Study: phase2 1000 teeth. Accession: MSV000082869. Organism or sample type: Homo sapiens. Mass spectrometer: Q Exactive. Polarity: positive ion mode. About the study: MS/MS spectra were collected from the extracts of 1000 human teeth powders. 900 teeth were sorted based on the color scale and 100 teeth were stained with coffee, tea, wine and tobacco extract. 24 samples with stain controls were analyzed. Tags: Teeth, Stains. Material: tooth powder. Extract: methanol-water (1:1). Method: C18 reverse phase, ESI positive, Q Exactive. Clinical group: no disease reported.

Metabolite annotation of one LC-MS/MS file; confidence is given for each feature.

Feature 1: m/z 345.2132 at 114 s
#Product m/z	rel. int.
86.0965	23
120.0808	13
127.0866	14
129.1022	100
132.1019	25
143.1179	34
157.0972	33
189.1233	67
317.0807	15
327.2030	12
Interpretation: Likely formula C15H28N4O5 ([M+H]+, ion C15H29N4O5+). Class: Polypeptides. Estimated probability 1.00.
Peak formulas, by exact mass: 327.2030 C15H27N4O4+ loss of H2O; 189.1233 C8H17N2O3+; 157.0972 C7H13N2O2+; 143.1179 C7H15N2O+; 132.1019 C6H14NO2+; 129.1022 C6H13N2O+; 127.0866 C6H11N2O+; 120.0808 C8H10N+; 86.0965 C5H12N+

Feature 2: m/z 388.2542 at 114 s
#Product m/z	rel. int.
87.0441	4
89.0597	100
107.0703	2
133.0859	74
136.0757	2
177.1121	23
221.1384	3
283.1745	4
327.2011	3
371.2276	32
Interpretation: C16H34O9, seen as [M+NH4]+; assigned to Octaethylene glycol, OCCOCCOCCOCCOCCOCCOCCOCCO. Class: Organooxygen compounds. Estimated probability 0.91.
Structure candidates for C16H34O9 [M+NH4]+, most likely first: Octaethylene glycol, OCCOCCOCCOCCOCCOCCOCCOCCO, p=91%; not listed, p=9%
Peak formulas, by exact mass: 371.2276 C16H35O9+ loss of NH3; 283.1745 C12H27O7+ (piece *OCCOCCOCCOCCOCCOCCO); 177.1121 C8H17O4+ (piece *CCOCCOCCOCCO); 133.0859 C6H13O3+ (piece *CCOCCOCCO); 89.0597 C4H9O2+ (piece *CCOCCO)

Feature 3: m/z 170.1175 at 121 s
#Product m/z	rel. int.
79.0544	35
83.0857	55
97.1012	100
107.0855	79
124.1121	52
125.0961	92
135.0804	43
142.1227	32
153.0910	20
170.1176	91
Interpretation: The ion is C9H16NO2+. Estimated probability 1.00.
Structure candidates for C9H17NO3 [M+H-H2O]+, most likely first: 9-amino-9-oxononanoic acid, NC(=O)CCCCCCCC(=O)O, p=10%; not listed, p=90%
Peak formulas, by exact mass: 170.1176 C9H16NO2+ precursor; 153.0910 C9H13O2+ loss of NH3; 142.1227 C8H16NO+ loss of CO; 135.0804 C9H11O+ loss of H2O + NH3; 125.0961 C8H13O+ loss of CH3NO; 124.1121 C8H14N+ loss of CH2O2; 107.0855 C8H11+ loss of CH5NO2; 97.1012 C7H13+ loss of C2H3NO2; 83.0857 C6H11+ loss of C3H5NO2; 79.0544 C6H7+ loss of C3H9NO2

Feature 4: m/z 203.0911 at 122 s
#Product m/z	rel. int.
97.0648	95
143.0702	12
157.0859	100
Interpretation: Likely formula C9H14O5 ([M+H]+, ion C9H15O5+). Estimated probability 0.87.
Structure candidates for C9H14O5 [M+H]+, most likely first: 5-oxononanedioic acid, O=C(O)CCCC(=O)CCCC(=O)O, p=7%; 5-(3-methoxy-3-oxopropyl)oxolane-2-carboxylic acid, COC(=O)CCC1CCC(C(=O)O)O1, p=5%; not listed, p=88%
Peak formulas, by exact mass: 157.0859 C8H13O3+ loss of CH2O2; 143.0702 C7H11O3+ loss of C2H4O2; 97.0648 C6H9O+

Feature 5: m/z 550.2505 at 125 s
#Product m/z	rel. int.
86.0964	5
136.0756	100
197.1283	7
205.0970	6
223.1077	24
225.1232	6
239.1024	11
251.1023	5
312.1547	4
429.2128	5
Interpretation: Likely formula C25H35N5O9 ([M+H]+, ion C25H36N5O9+). Estimated probability 0.99.
Structure candidates for C25H35N5O9 [M+H]+, most likely first: CC(C)CC(NC(=O)C1CCC(=O)N1)C(=O)NC(CO)C(=O)NC(Cc1ccc(O)cc1)C(=O)NCC(=O)O (in silico), p=12%; CCC(C)C(NC(=O)C1CCC(=O)N1)C(=O)NC(CO)C(=O)NC(Cc1ccc(O)cc1)C(=O)NCC(=O)O (in silico), p=4%; not listed, p=84%
Peak formulas, by exact mass: 312.1547 C14H22N3O5+; 251.1023 C12H15N2O4+; 239.1024 C11H15N2O4+; 225.1232 C11H17N2O3+; 223.1077 C11H15N2O3+; 205.0970 C11H13N2O2+; 197.1283 C10H17N2O2+; 136.0756 C8H10NO+; 86.0964 C5H12N+

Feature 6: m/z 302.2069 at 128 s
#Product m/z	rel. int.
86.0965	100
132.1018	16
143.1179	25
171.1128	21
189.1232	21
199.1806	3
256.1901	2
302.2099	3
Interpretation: Likely formula C14H27N3O4 ([M+H]+, ion C14H28N3O4+). Estimated probability 0.98.
Structure candidates for C14H27N3O4 [M+H]+, most likely first: CC(C)CC(N)C(=O)NCC(=O)NC(CC(C)C)C(=O)O, p=13%; Leu-Gly-Ile, CCC(C)C(NC(=O)CNC(=O)C(N)CC(C)C)C(=O)O, p=8%; Ile-Gly-Leu, CCC(C)C(N)C(=O)NCC(=O)NC(CC(C)C)C(=O)O, p=7%; Ile-Gly-Ile, CCC(C)C(N)C(=O)NCC(=O)NC(C(=O)O)C(C)CC, p=5%; not listed, p=67%
Peak formulas, by exact mass: 302.2099 C14H28N3O4+ precursor; 189.1232 C8H17N2O3+; 171.1128 C8H15N2O2+; 143.1179 C7H15N2O+; 132.1018 C6H14NO2+; 86.0965 C5H12N+

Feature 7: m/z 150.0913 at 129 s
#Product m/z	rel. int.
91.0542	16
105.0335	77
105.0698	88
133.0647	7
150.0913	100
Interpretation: The ion is C9H12NO+. Estimated probability 1.00.
Peak formulas, by exact mass: 150.0913 C9H12NO+ precursor; 133.0647 C9H9O+ loss of NH3; 105.0698 C8H9+ loss of CH3NO; 105.0335 C7H5O+ loss of C2H7N; 91.0542 C7H7+ loss of C2H5NO

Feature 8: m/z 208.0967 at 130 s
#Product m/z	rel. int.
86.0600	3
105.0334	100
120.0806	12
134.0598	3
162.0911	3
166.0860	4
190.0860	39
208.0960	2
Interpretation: Likely formula C11H13NO3 ([M+H]+, ion C11H14NO3+). Estimated probability 0.97.
Peak formulas, by exact mass: 208.0960 C11H14NO3+ precursor; 190.0860 C11H12NO2+ loss of H2O; 120.0806 C8H10N+ loss of C3H4O3; 105.0334 C7H5O+

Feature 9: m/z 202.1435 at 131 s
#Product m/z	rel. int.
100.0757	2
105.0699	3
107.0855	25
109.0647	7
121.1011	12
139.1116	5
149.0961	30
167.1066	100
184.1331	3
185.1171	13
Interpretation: Likely formula C10H16O3 ([M+NH4]+, ion C10H20NO3+). Estimated probability 0.99.
Structure candidates for C10H16O3 [M+NH4]+, most likely first: CC(=O)CCCCC1CCC(=O)O1 (in silico), p=17%; CC(=O)CCC1CC(=O)OC1(C)C, p=3%; 6,6-dimethyl-5-(2-oxopropyl)oxan-2-one, CC(=O)CC1CCC(=O)OC1(C)C, p=3%; not listed, p=77%
Peak formulas, by exact mass: 185.1171 C10H17O3+ loss of NH3; 167.1066 C10H15O2+ loss of H2O + NH3; 149.0961 C10H13O+ loss of 2 H2O + NH3; 139.1116 C9H15O+ loss of CH5NO2; 121.1011 C9H13+ loss of CH7NO3; 109.0647 C7H9O+ loss of C3H11NO2; 107.0855 C8H11+ loss of C2H9NO3

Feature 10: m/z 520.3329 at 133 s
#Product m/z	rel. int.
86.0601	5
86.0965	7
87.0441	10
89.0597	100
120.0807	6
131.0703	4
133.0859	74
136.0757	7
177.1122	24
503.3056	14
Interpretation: The ion is C22H50NO12+. Estimated probability 0.98.
Peak formulas, by exact mass: 503.3056 C22H47O12+ loss of NH3; 177.1122 C8H17O4+; 133.0859 C6H13O3+; 89.0597 C4H9O2+; 87.0441 C4H7O2+

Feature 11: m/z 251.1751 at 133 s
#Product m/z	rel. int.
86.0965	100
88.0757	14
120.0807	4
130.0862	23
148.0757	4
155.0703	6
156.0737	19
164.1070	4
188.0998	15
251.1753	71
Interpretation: [M+H]+ of C14H22N2O2. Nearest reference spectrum Lidocaine-N-Oxide, CC[N+]([O-])(CC)CC(=O)Nc1c(C)cccc1C; the fit is partial, so an isomer is as likely. (Carboxylic acids and derivatives).
Peak formulas, by exact mass: 251.1753 C14H23N2O2+ precursor; 164.1070 C10H14NO+ loss of C4H9NO; 148.0757 C9H10NO+; 130.0862 C6H12NO2+; 120.0807 C8H10N+; 88.0757 C4H10NO+; 86.0965 C5H12N+

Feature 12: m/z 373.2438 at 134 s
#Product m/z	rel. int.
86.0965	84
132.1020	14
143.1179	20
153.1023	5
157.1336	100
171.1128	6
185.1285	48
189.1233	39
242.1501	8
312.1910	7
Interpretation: Likely formula C17H32N4O5 ([M+H]+, ion C17H33N4O5+). Class: Polypeptides. Estimated probability 0.99.
Peak formulas, by exact mass: 312.1910 C15H26N3O4+ loss of C2H7NO; 242.1501 C11H20N3O3+; 189.1233 C8H17N2O3+; 185.1285 C9H17N2O2+; 171.1128 C8H15N2O2+; 157.1336 C8H17N2O+; 153.1023 C8H13N2O+; 143.1179 C7H15N2O+; 132.1020 C6H14NO2+; 86.0965 C5H12N+

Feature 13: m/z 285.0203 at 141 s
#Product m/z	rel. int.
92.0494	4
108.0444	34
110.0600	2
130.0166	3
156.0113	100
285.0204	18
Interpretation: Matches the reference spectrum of Sulfachloropyridazine. Formula C10H9ClN4O2S, ion [M+H]+, structure Nc1ccc(S(=O)(=O)Nc2ccc(Cl)nn2)cc1.
Peak formulas, by exact mass: 285.0204 C10H10ClN4O2S+ precursor; 156.0113 C6H6NO2S+ (piece *S(=O)(=O)c1ccc(N)cc1); 130.0166 C4H5ClN3+ (piece *Nc1ccc(Cl)nn1); 110.0600 C6H8NO+; 108.0444 C6H6NO+; 92.0494 C6H6N+ (piece *c1ccc(N)cc1)

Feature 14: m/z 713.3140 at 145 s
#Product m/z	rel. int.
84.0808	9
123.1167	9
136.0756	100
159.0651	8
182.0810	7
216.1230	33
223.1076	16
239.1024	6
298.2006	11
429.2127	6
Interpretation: Likely formula C34H44N6O11 ([M+H]+, ion C34H45N6O11+). Class: Polypeptides. Estimated probability 0.90.
Structure candidates for C34H44N6O11 [M+H]+, most likely first: CC(C)CC(NC(=O)C1CCC(=O)N1)C(=O)NC(CO)C(=O)NC(Cc1ccc(O)cc1)C(=O)NCC(=O)NC(Cc1ccc(O)cc1)C(=O)O (in silico), p=14%; CCC(C)C(NC(=O)C1CCC(=O)N1)C(=O)NC(CO)C(=O)NC(Cc1ccc(O)cc1)C(=O)NCC(=O)NC(Cc1ccc(O)cc1)C(=O)O (in silico), p=4%; not listed, p=82%
Peak formulas, by exact mass: 298.2006 C16H28NO4+; 239.1024 C11H15N2O4+; 223.1076 C11H15N2O3+; 216.1230 C10H18NO4+; 182.0810 C9H12NO3+; 159.0651 C7H11O4+; 136.0756 C8H10NO+; 123.1167 C9H15+; 84.0808 C5H10N+

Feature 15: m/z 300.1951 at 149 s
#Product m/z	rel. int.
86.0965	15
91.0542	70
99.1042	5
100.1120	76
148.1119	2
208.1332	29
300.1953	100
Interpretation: Likely formula C19H25NO2 ([M+H]+, ion C19H26NO2+). Estimated probability 0.92.
Structure candidates for C19H25NO2 [M+H]+, most likely first: N,N-diethyl-2-(4-phenylmethoxyphenoxy)ethanamine, CCN(CC)CCOc1ccc(OCc2ccccc2)cc1, p=20%; N,N-diethyl-2-(2-phenylmethoxyphenoxy)ethanamine, CCN(CC)CCOc1ccccc1OCc1ccccc1, p=5%; N-[2-(4-phenylmethoxyphenoxy)ethyl]butan-1-amine, CCCCNCCOc1ccc(OCc2ccccc2)cc1, p=5%; not listed, p=70%
Peak formulas, by exact mass: 300.1953 C19H26NO2+ precursor; 208.1332 C12H18NO2+ loss of C7H8; 100.1120 C6H14N+; 91.0542 C7H7+; 86.0965 C5H12N+

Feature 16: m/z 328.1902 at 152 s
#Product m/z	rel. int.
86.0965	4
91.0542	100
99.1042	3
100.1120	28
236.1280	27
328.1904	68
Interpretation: The ion is C20H26NO3+. Estimated probability 0.99.
Peak formulas, by exact mass: 328.1904 C20H26NO3+ precursor; 236.1280 C13H18NO3+ loss of C7H8; 100.1120 C6H14N+; 91.0542 C7H7+; 86.0965 C5H12N+

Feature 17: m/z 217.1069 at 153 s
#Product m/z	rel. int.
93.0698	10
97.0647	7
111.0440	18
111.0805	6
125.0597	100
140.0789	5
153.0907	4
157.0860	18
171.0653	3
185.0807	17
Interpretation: Likely formula C10H16O5 ([M+H]+, ion C10H17O5+). Estimated probability 0.95.
Structure candidates for C10H16O5 [M+H]+, most likely first: dimethyl 4-oxooctanedioate, COC(=O)CCCC(=O)CCC(=O)OC, p=6%; dimethyl 3-acetylhexanedioate, COC(=O)CCC(CC(=O)OC)C(C)=O, p=4%; not listed, p=90%
Peak formulas, by exact mass: 185.0807 C9H13O4+ loss of CH4O; 157.0860 C8H13O3+ loss of C2H4O2; 153.0907 C9H13O2+ loss of CH2O2 + H2O; 125.0597 C7H9O2+ loss of C3H8O3; 111.0805 C7H11O+; 111.0440 C6H7O2+; 97.0647 C6H9O+; 93.0698 C7H9+

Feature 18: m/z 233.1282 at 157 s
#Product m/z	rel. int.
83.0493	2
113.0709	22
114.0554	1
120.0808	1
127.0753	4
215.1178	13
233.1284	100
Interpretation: Likely formula C13H16N2O2 ([M+H]+, ion C13H17N2O2+). Estimated probability 0.72.
Peak formulas, by exact mass: 233.1284 C13H17N2O2+ precursor; 215.1178 C13H15N2O+ loss of H2O; 127.0753 C7H11O2+; 120.0808 C8H10N+; 113.0709 C5H9N2O+; 83.0493 C5H7O+

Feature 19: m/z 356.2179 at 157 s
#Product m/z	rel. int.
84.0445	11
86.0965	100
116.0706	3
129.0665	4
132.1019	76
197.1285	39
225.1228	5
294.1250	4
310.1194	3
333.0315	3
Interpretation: The ion is C17H30N3O5+. Estimated probability 1.00.
Peak formulas, by exact mass: 225.1228 C11H17N2O3+; 197.1285 C10H17N2O2+; 132.1019 C6H14NO2+; 86.0965 C5H12N+; 84.0445 C4H6NO+

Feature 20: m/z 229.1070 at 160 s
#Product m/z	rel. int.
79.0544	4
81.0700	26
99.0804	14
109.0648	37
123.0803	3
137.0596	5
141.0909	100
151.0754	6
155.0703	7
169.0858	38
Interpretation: Likely formula C11H16O5 ([M+H]+, ion C11H17O5+). Estimated probability 0.71.
Peak formulas, by exact mass: 169.0858 C9H13O3+ loss of C2H4O2; 155.0703 C8H11O3+ loss of C3H6O2; 151.0754 C9H11O2+ loss of C2H6O3; 141.0909 C8H13O2+ loss of C3H4O3; 137.0596 C8H9O2+ loss of C3H8O3; 109.0648 C7H9O+; 99.0804 C6H11O+; 81.0700 C6H9+

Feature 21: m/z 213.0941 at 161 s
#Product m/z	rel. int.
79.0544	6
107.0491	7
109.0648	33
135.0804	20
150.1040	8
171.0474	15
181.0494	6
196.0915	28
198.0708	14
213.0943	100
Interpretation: Likely formula C11H16O2S ([M+H]+, ion C11H17O2S+). Estimated probability 0.92.
Structure candidates for C11H16O2S [M+H]+, most likely first: Cc1cc(O)c(C(C)C)cc1S(C)=O (in silico), p=19%; not listed, p=81%
Peak formulas, by exact mass: 213.0943 C11H17O2S+ precursor; 198.0708 C10H14O2S+•; 196.0915 C11H16OS+•; 171.0474 C8H11O2S+ loss of C3H6; 150.1040 C10H14O+•; 135.0804 C9H11O+ loss of C2H6OS; 109.0648 C7H9O+; 107.0491 C7H7O+; 79.0544 C6H7+

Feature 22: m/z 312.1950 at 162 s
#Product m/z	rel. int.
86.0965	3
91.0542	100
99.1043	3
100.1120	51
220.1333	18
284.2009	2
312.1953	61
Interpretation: The ion is C20H26NO2+. Estimated probability 0.93.
Structure candidates for C20H25NO2 [M+H]+, most likely first: 1-[4-[2-(diethylamino)ethoxy]phenyl]-2-phenylethanone, CCN(CC)CCOc1ccc(C(=O)Cc2ccccc2)cc1, p=12%; not listed, p=88%
Peak formulas, by exact mass: 312.1953 C20H26NO2+ precursor; 220.1333 C13H18NO2+ loss of C7H8; 100.1120 C6H14N+; 91.0542 C7H7+

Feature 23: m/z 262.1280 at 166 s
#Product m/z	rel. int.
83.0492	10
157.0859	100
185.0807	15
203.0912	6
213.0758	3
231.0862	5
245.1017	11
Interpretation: The ion is C11H20NO6+. Estimated probability 0.99.
Peak formulas, by exact mass: 245.1017 C11H17O6+ loss of NH3; 231.0862 C10H15O6+ loss of CH5N; 203.0912 C9H15O5+ loss of C2H5NO; 185.0807 C9H13O4+ loss of C2H7NO2; 157.0859 C8H13O3+; 83.0492 C5H7O+

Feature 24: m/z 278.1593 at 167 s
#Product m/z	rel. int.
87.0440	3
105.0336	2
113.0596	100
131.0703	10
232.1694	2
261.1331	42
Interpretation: Best ion formula, uncertain: C12H24NO6+. Estimated probability 0.85.
Peak formulas, by exact mass: 261.1331 C12H21O6+ loss of NH3; 131.0703 C6H11O3+; 113.0596 C6H9O2+

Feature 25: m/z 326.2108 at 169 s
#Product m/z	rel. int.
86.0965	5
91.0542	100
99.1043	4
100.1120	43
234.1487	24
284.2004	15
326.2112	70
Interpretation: Likely formula C21H27NO2 ([M+H]+, ion C21H28NO2+). Estimated probability 1.00.
Peak formulas, by exact mass: 326.2112 C21H28NO2+ precursor; 284.2004 C19H26NO+ loss of C2H2O; 234.1487 C14H20NO2+ loss of C7H8; 100.1120 C6H14N+; 91.0542 C7H7+; 86.0965 C5H12N+

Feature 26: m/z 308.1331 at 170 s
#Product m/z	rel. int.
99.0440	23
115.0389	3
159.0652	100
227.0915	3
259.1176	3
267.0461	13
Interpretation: Likely formula C12H18O8 ([M+NH4]+, ion C12H22NO8+). Estimated probability 0.98.
Structure candidates for C12H18O8 [M+NH4]+, most likely first: 2,3-diacetyloxypropyl 2-acetyloxypropanoate, CC(=O)OCC(COC(=O)C(C)OC(C)=O)OC(C)=O, p=11%; 2-(3-acetyloxypropanoyloxy)ethyl 3-acetyloxypropanoate, CC(=O)OCCC(=O)OCCOC(=O)CCOC(C)=O, p=8%; CC(=O)OCC(COC(C)=O)OC(=O)C(C)OC(C)=O (in silico), p=3%; 5-(1,3-diacetyloxypropan-2-yloxy)-5-oxopentanoic acid, CC(=O)OCC(COC(C)=O)OC(=O)CCCC(=O)O, p=3%; not listed, p=75%
Peak formulas, by exact mass: 159.0652 C7H11O4+; 99.0440 C5H7O2+

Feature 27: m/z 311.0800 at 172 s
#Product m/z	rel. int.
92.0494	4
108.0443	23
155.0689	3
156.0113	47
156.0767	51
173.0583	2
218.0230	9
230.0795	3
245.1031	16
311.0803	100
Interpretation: [M+H]+ of Sulfadimethoxine (C12H14N4O4S); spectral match. COc1cc(NS(=O)(=O)c2ccc(N)cc2)nc(OC)n1.
Peak formulas, by exact mass: 311.0803 C12H15N4O4S+ precursor; 245.1031 C12H13N4O2+ loss of H2O2S; 218.0230 C6H8N3O4S+ (piece *S(=O)(=O)Nc1cc(OC)nc(OC)n1); 156.0767 C6H10N3O2+ (piece *Nc1cc(OC)nc(OC)n1); 156.0113 C6H6NO2S+ (piece *S(=O)(=O)c1ccc(N)cc1); 108.0443 C6H6NO+; 92.0494 C6H6N+ (piece *c1ccc(N)cc1)

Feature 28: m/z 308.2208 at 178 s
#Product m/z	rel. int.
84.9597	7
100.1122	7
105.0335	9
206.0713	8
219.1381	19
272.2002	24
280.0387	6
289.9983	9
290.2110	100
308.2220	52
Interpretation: The ion is C18H30NO3+. Estimated probability 0.94.
Peak formulas, by exact mass: 308.2220 C18H30NO3+ precursor; 290.2110 C18H28NO2+ loss of H2O; 272.2002 C18H26NO+ loss of 2 H2O; 219.1381 C14H19O2+ loss of C4H11NO; 105.0335 C7H5O+; 100.1122 C6H14N+

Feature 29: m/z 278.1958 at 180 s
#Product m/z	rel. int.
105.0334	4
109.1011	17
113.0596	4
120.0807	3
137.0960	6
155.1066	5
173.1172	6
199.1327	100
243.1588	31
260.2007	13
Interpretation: Likely formula C13H24O5 ([M+NH4]+, ion C13H28NO5+). Class: Fatty Acyls. Estimated probability 0.99.
Structure candidates for C13H24O5 [M+NH4]+, most likely first: O=CCCCCCCCC(=O)OCCOCCO (in silico), p=13%; not listed, p=87%
Peak formulas, by exact mass: 243.1588 C13H23O4+ loss of H2O + NH3; 199.1327 C11H19O3+ loss of C2H9NO2; 173.1172 C9H17O3+; 137.0960 C9H13O+; 109.1011 C8H13+

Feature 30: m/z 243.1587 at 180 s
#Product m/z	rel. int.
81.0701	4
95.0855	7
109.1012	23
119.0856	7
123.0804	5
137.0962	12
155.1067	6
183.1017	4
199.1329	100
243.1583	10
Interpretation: The ion is C13H23O4+. Estimated probability 0.98.
Structure candidates for C13H22O4 [M+H]+, most likely first: ethenyl 8-(1,3-dioxolan-2-yl)octanoate, C=COC(=O)CCCCCCCC1OCCO1, p=26%; C=COCCOC(=O)CCCCCCCC=O (in silico), p=7%; O=C1CCCCCCC=COCCOCCO1 (in silico), p=4%; not listed, p=63%
Peak formulas, by exact mass: 243.1583 C13H23O4+ precursor; 199.1329 C11H19O3+ loss of C2H4O; 183.1017 C10H15O3+ loss of C3H8O; 155.1067 C9H15O2+ loss of C4H8O2; 137.0962 C9H13O+; 123.0804 C8H11O+; 119.0856 C9H11+; 109.1012 C8H13+; 95.0855 C7H11+; 81.0701 C6H9+

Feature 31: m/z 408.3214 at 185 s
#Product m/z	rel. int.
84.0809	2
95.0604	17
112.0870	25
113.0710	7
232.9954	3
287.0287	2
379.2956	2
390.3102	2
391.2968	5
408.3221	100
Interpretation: Likely formula C23H41N3O3 ([M+H]+, ion C23H42N3O3+). Estimated probability 0.80.
Structure candidates for C23H41N3O3 [M+H]+, most likely first: O=C(O)CCCCCCCCCCCCCCCCC(=O)NCCc1cnc[nH]1 (in silico), p=11%; CCCCCCCCCCCCCCCCC(=O)NC(Cc1ncc[nH]1)C(=O)O, p=9%; 2-(heptadecanoylamino)-3-(1H-imidazol-5-yl)propanoic acid, CCCCCCCCCCCCCCCCC(=O)NC(Cc1cnc[nH]1)C(=O)O (in silico), p=3%; not listed, p=77%
Peak formulas, by exact mass: 408.3221 C23H42N3O3+ precursor; 391.2968 C23H39N2O3+ loss of NH3; 390.3102 C23H40N3O2+ loss of H2O; 379.2956 C22H39N2O3+ loss of CH3N; 113.0710 C5H9N2O+; 112.0870 C5H10N3+; 95.0604 C5H7N2+; 84.0809 C5H10N+

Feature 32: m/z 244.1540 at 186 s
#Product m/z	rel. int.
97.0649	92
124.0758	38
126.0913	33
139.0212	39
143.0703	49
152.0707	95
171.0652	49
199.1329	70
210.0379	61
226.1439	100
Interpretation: The ion is C12H22NO4+. Estimated probability 0.99.
Peak formulas, by exact mass: 226.1439 C12H20NO3+ loss of H2O; 199.1329 C11H19O3+ loss of CH3NO; 171.0652 C8H11O4+ loss of C4H11N; 143.0703 C7H11O3+; 126.0913 C7H12NO+; 124.0758 C7H10NO+; 97.0649 C6H9O+

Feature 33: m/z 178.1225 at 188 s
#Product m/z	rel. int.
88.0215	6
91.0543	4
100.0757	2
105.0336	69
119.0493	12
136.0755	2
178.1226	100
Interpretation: The ion is C11H16NO+. Estimated probability 1.00.
Peak formulas, by exact mass: 178.1226 C11H16NO+ precursor; 119.0493 C8H7O+ loss of C3H9N; 105.0336 C7H5O+ loss of C4H11N; 91.0543 C7H7+ loss of C4H9NO

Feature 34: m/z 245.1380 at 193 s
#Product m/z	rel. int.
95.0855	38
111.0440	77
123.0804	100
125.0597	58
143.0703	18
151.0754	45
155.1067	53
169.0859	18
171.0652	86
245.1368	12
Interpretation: The ion is C12H21O5+. Estimated probability 0.91.
Structure candidates for C12H20O5 [M+H]+, most likely first: C=CCOC1C(C(C)O)OC2OC(C)(C)OC21, p=10%; C=CCOC1OC(C)C(O)C2OC(C)(C)OC12, p=7%; COCOC1CC(C(=O)OC)C1(C)CC(C)=O, p=6%; not listed, p=77%
Peak formulas, by exact mass: 245.1368 C12H21O5+ precursor; 171.0652 C8H11O4+ loss of C4H10O; 169.0859 C9H13O3+ loss of C3H8O2; 155.1067 C9H15O2+ loss of C3H6O3; 151.0754 C9H11O2+ loss of C3H10O3; 143.0703 C7H11O3+; 125.0597 C7H9O2+; 123.0804 C8H11O+; 111.0440 C6H7O2+; 95.0855 C7H11+

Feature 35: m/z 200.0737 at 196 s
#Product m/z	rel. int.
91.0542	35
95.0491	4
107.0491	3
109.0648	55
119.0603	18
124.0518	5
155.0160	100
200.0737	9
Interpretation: The ion is C9H14NO2S+. Class: Benzene and substituted derivatives. Estimated probability 1.00.
Peak formulas, by exact mass: 200.0737 C9H14NO2S+ precursor; 155.0160 C7H7O2S+ loss of C2H7N; 109.0648 C7H9O+ loss of C2H5NOS; 91.0542 C7H7+

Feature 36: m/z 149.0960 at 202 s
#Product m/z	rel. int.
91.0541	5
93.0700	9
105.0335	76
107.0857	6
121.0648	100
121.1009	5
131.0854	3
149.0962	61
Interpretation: The ion is C10H13O+. Estimated probability 1.00.
Peak formulas, by exact mass: 149.0962 C10H13O+ precursor; 121.1009 C9H13+ loss of CO; 121.0648 C8H9O+ loss of C2H4; 107.0857 C8H11+ loss of C2H2O; 105.0335 C7H5O+ loss of C3H8; 93.0700 C7H9+ loss of C3H4O; 91.0541 C7H7+ loss of C3H6O

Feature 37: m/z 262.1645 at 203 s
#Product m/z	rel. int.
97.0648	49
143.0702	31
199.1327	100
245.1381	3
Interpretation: The ion is C12H24NO5+. Estimated probability 0.95.
Peak formulas, by exact mass: 199.1327 C11H19O3+ loss of CH5NO2; 143.0702 C7H11O3+; 97.0648 C6H9O+

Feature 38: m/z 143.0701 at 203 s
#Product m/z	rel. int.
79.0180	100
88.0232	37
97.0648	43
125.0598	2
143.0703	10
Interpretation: The ion is C7H11O3+. Estimated probability 0.98.
Structure candidates for C7H10O3 [M+H]+, most likely first: Glycidyl methacrylate, C=C(C)C(=O)OCC1CO1, p=14%; Diallyl carbonate, C=CCOC(=O)OCC=C, p=4%; not listed, p=82%
Peak formulas, by exact mass: 143.0703 C7H11O3+ precursor; 97.0648 C6H9O+ loss of CH2O2; 79.0180 C5H3O+ loss of C2H8O2
